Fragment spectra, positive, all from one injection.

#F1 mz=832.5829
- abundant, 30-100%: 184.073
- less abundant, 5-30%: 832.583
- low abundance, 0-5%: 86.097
Ion C48H83NO8P+, likely [M+H]+ of C48H82NO8P; structure open. Class: Glycerophospholipids. RT = 8.7 min Collision energy 25.
Peaks:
832.583 = precursor
184.073 = C5H15NO4P+
86.097 = C5H12N+

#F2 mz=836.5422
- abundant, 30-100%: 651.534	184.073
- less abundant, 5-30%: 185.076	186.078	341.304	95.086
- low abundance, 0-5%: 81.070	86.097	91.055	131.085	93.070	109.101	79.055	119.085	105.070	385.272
Fragments are those of a phosphatidylserine. Mass fits PS 40:6, C46H78NO10P, as [M+H]+. Only the total of carbons and double bonds is known. RT = 8.8 min Collision energy 25.
Peaks:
341.304 = C21H41O3+
131.085 = C10H11+
95.086 = C7H11+
91.055 = C7H7+
81.070 = C6H9+

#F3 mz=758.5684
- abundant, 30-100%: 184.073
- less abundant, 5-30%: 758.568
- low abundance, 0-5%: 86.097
Lipid PC 34:2 (C42H80NO8P, [M+H]+); chains and positions are not fixed. RT = 8.7 min Collision energy 25.
Peaks:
758.568 = precursor
184.073 = C5H15NO4P+

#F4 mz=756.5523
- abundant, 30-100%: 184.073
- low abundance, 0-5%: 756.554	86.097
Ion C42H79NO8P+, likely [M+H]+ of C42H78NO8P; structure open. Class: Glycerophospholipids. RT = 8.8 min Collision energy 25.
Peaks:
756.554 = precursor
184.073 = C5H15NO4P+

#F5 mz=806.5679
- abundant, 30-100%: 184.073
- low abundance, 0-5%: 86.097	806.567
Lipid PC 38:6 (C46H80NO8P, [M+H]+); chains and positions are not fixed. RT = 8.7 min Collision energy 25.
Peaks:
806.567 = precursor
184.073 = C5H15NO4P+
86.097 = C5H12N+

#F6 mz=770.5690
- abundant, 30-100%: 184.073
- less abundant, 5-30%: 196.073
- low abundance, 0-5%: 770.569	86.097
Ion C43H81NO8P+, likely [M+H]+ of C43H80NO8P; structure open. Class: Glycerophospholipids. RT = 8.8 min Collision energy 25.
Peaks:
770.569 = precursor
196.073 = C6H15NO4P+
184.073 = C5H15NO4P+
86.097 = C5H12N+

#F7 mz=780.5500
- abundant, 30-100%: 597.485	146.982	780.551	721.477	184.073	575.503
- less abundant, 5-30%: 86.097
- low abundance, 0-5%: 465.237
Ion C42H80NNaO8P+, likely [M+Na]+ of C42H80NO8P; structure open. Class: Glycerophospholipids. RT = 8.8 min Collision energy 25.
Peaks:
780.551 = precursor
721.477 = C39H71NaO8P+ (C3H9N lost)
465.237 = C23H39NaO6P+
146.982 = C2H5NaO4P+
86.097 = C5H12N+

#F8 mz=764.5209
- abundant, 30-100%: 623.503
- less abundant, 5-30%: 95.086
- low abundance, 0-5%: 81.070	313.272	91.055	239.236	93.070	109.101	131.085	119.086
PE 38:6, C43H74NO8P, [M+H]+; phosphatidylethanolamine by its class-specific fragments. RT = 8.8 min Collision energy 25.
Peaks:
95.086 = C7H11+
81.070 = C6H9+

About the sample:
Acquired on: Thermo Q Exactive Plus Orbitrap
Run type: pooled QC
Method: positive mode, reversed phase C18
Sample: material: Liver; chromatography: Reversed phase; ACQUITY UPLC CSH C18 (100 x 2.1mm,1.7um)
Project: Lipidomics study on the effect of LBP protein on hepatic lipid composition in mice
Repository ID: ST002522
